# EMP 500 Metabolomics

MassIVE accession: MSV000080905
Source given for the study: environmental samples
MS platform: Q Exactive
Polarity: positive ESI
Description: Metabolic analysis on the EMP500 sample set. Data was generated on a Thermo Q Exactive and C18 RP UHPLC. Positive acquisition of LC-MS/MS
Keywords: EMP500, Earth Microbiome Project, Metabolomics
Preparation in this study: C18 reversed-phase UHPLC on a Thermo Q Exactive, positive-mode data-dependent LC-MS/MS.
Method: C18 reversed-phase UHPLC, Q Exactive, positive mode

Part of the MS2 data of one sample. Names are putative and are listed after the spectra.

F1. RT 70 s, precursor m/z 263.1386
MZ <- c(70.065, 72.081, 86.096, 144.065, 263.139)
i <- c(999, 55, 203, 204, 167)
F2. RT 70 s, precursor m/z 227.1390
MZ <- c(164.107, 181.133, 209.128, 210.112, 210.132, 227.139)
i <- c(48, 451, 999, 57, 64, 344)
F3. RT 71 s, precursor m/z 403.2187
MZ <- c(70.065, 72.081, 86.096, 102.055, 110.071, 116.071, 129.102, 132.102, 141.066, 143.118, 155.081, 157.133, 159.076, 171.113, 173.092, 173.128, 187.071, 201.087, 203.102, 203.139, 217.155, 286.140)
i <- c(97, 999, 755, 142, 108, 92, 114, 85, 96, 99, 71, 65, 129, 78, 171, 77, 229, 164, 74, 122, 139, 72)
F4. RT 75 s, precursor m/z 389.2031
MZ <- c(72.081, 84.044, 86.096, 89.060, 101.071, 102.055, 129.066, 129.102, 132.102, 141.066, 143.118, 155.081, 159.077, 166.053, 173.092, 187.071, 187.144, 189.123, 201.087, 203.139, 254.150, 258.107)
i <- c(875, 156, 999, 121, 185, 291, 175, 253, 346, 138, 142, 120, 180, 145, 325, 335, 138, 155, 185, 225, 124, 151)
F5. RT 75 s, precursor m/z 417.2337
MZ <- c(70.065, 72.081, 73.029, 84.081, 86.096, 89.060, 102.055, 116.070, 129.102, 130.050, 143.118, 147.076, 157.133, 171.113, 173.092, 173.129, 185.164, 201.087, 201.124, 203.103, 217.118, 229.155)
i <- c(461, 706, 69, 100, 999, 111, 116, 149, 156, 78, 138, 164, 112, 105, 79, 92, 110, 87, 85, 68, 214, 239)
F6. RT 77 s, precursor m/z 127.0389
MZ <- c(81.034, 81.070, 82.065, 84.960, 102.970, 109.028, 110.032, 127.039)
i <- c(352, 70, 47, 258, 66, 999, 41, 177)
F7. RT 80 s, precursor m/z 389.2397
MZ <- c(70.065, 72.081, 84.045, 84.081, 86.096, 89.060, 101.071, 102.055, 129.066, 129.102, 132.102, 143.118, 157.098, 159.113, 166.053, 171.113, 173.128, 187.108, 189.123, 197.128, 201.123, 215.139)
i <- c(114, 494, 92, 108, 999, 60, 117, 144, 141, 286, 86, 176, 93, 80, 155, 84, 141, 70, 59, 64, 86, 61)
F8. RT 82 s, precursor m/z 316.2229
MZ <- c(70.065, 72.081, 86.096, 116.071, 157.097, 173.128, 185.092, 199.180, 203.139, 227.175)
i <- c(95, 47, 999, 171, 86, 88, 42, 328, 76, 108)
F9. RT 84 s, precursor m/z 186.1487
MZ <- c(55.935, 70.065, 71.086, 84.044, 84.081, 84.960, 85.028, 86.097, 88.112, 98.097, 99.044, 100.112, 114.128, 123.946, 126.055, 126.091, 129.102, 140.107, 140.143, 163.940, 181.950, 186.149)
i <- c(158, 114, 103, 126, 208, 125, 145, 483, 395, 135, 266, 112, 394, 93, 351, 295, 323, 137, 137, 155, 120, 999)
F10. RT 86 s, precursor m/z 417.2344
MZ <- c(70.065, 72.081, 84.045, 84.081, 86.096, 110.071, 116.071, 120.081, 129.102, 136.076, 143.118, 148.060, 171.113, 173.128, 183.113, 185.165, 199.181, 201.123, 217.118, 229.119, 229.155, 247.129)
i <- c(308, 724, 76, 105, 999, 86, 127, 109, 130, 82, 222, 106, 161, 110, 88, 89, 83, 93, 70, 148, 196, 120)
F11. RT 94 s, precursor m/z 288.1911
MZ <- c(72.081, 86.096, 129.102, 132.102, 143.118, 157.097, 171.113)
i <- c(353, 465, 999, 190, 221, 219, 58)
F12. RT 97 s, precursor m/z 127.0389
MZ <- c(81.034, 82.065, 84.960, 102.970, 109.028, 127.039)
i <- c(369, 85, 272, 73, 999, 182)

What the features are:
F1 (263.1386): Tentative composition C14H19N2O3+.
Assigned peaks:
70.065 C4H8N+
72.081 C4H10N+
86.096 C5H12N+
144.065 C6H10NO3+
263.139 C14H19N2O3+ precursor
F2 (227.1390): C11H19N2O3+; most likely C11H18N2O3 as [M+H]+. No structure assigned.
Assigned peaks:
164.107 C10H14NO+ (loss of CH5NO2)
181.133 C10H17N2O+ (loss of CH2O2)
209.128 C11H17N2O2+ (loss of H2O)
210.112 C11H16NO3+ (loss of NH3)
227.139 C11H19N2O3+ precursor
F3 (403.2187): C17H31N4O7+; most likely C17H30N4O7 as [M+H]+. No structure assigned.
Assigned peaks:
70.065 C4H8N+
72.081 C4H10N+
86.096 C5H12N+
102.055 C4H8NO2+
110.071 C5H8N3+
116.071 C5H10NO2+
129.102 C6H13N2O+
132.102 C6H14NO2+
141.066 C6H9N2O2+
143.118 C7H15N2O+
155.081 C7H11N2O2+
157.133 C8H17N2O+
159.076 C6H11N2O3+
171.113 C8H15N2O2+
173.092 C7H13N2O3+
173.128 C8H17N2O2+
187.071 C7H11N2O4+
201.087 C8H13N2O4+
203.102 C8H15N2O4+
203.139 C9H19N2O3+
217.155 C10H21N2O3+
286.140 C12H20N3O5+
F4 (389.2031): C16H29N4O7+; most likely C16H28N4O7 as [M+H]+. No structure assigned.
Assigned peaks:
72.081 C4H10N+
84.044 C4H6NO+
86.096 C5H12N+
89.060 C4H9O2+
101.071 C4H9N2O+
102.055 C4H8NO2+
129.066 C5H9N2O2+
129.102 C6H13N2O+
132.102 C6H14NO2+
141.066 C6H9N2O2+
143.118 C7H15N2O+
155.081 C7H11N2O2+
159.077 C6H11N2O3+
166.053 C11H6N2+•
173.092 C7H13N2O3+
187.071 C7H11N2O4+
187.144 C9H19N2O2+
189.123 C8H17N2O3+
201.087 C8H13N2O4+
203.139 C9H19N2O3+
254.150 C12H20N3O3+
258.107 C10H16N3O5+
F5 (417.2337): C18H33N4O7+; most likely C18H32N4O7 as [M+H]+. No structure assigned.
Assigned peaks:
70.065 C4H8N+
72.081 C4H10N+
73.029 C3H5O2+
84.081 C5H10N+
86.096 C5H12N+
89.060 C4H9O2+
102.055 C4H8NO2+
116.070 C5H10NO2+
129.102 C6H13N2O+
130.050 C5H8NO3+
143.118 C7H15N2O+
147.076 C5H11N2O3+
157.133 C8H17N2O+
171.113 C8H15N2O2+
173.092 C7H13N2O3+
173.129 C8H17N2O2+
185.164 C10H21N2O+
201.087 C8H13N2O4+
201.124 C9H17N2O3+
203.103 C8H15N2O4+
217.118 C9H17N2O4+
229.155 C11H21N2O3+
F6 (127.0389): Ion formula C6H7O3+; adduct and structure open.
Assigned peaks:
81.034 C5H5O+ (loss of CH2O2)
109.028 C6H5O2+ (loss of H2O)
127.039 C6H7O3+ precursor
F7 (389.2397): C17H33N4O6+; most likely C17H32N4O6 as [M+H]+. No structure assigned.
Assigned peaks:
70.065 C4H8N+
72.081 C4H10N+
84.045 C4H6NO+
84.081 C5H10N+
86.096 C5H12N+
89.060 C4H9O2+
101.071 C4H9N2O+
102.055 C4H8NO2+
129.066 C5H9N2O2+
129.102 C6H13N2O+
132.102 C6H14NO2+
143.118 C7H15N2O+
157.098 C7H13N2O2+
159.113 C7H15N2O2+
166.053 C11H6N2+•
171.113 C8H15N2O2+
173.128 C8H17N2O2+
187.108 C8H15N2O3+
189.123 C8H17N2O3+
197.128 C10H17N2O2+
201.123 C9H17N2O3+
215.139 C10H19N2O3+
F8 (316.2229): C15H30N3O4+; most likely C15H29N3O4 as [M+H]+. No structure assigned.
Assigned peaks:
70.065 C4H8N+
72.081 C4H10N+
86.096 C5H12N+
116.071 C5H10NO2+
157.097 C7H13N2O2+
173.128 C8H17N2O2+
185.092 C8H13N2O3+
199.180 C11H23N2O+
203.139 C9H19N2O3+
227.175 C12H23N2O2+ (loss of C3H7NO2)
F9 (186.1487): C10H20NO2+; most likely C10H19NO2 as [M+H]+. No structure assigned.
Assigned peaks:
70.065 C4H8N+
71.086 C5H11+
84.044 C4H6NO+
84.081 C5H10N+
85.028 C4H5O2+
86.097 C5H12N+
88.112 C5H14N+ (loss of C5H6O2)
98.097 C6H12N+ (loss of C4H8O2)
99.044 C5H7O2+ (loss of C5H13N)
100.112 C6H14N+ (loss of C4H6O2)
114.128 C7H16N+ (loss of C3H4O2)
126.091 C7H12NO+ (loss of C3H8O)
140.107 C8H14NO+ (loss of C2H6O)
140.143 C9H18N+ (loss of CH2O2)
186.149 C10H20NO2+ precursor
F10 (417.2344): C18H33N4O7+; most likely C18H32N4O7 as [M+H]+. No structure assigned.
Assigned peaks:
70.065 C4H8N+
72.081 C4H10N+
84.045 C4H6NO+
84.081 C5H10N+
86.096 C5H12N+
110.071 C5H8N3+
116.071 C5H10NO2+
120.081 C8H10N+
129.102 C6H13N2O+
136.076 C8H10NO+
143.118 C7H15N2O+
148.060 C5H10NO4+
171.113 C8H15N2O2+
173.128 C8H17N2O2+
183.113 C9H15N2O2+
185.165 C10H21N2O+
199.181 C11H23N2O+
201.123 C9H17N2O3+
217.118 C9H17N2O4+
229.119 C10H17N2O4+
229.155 C11H21N2O3+
247.129 C10H19N2O5+
F11 (288.1911): C13H26N3O4+; most likely C13H25N3O4 as [M+H]+. No structure assigned. Likely class: Carboxylic acids and derivatives.
Assigned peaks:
72.081 C4H10N+
86.096 C5H12N+
129.102 C6H13N2O+
132.102 C6H14NO2+
143.118 C7H15N2O+
157.097 C7H13N2O2+
171.113 C8H15N2O2+
Possible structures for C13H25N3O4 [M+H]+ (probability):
Gly-Val-Leu, CC(C)CC(NC(=O)C(NC(=O)CN)C(C)C)C(=O)O, p=32%
Gly-Val-Ile, CCC(C)C(NC(=O)C(NC(=O)CN)C(C)C)C(=O)O, p=7%
not listed, p=61%
F12 (127.0389): Ion formula C6H7O3+; adduct and structure open.
Assigned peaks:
81.034 C5H5O+ (loss of CH2O2)
109.028 C6H5O2+ (loss of H2O)
127.039 C6H7O3+ precursor
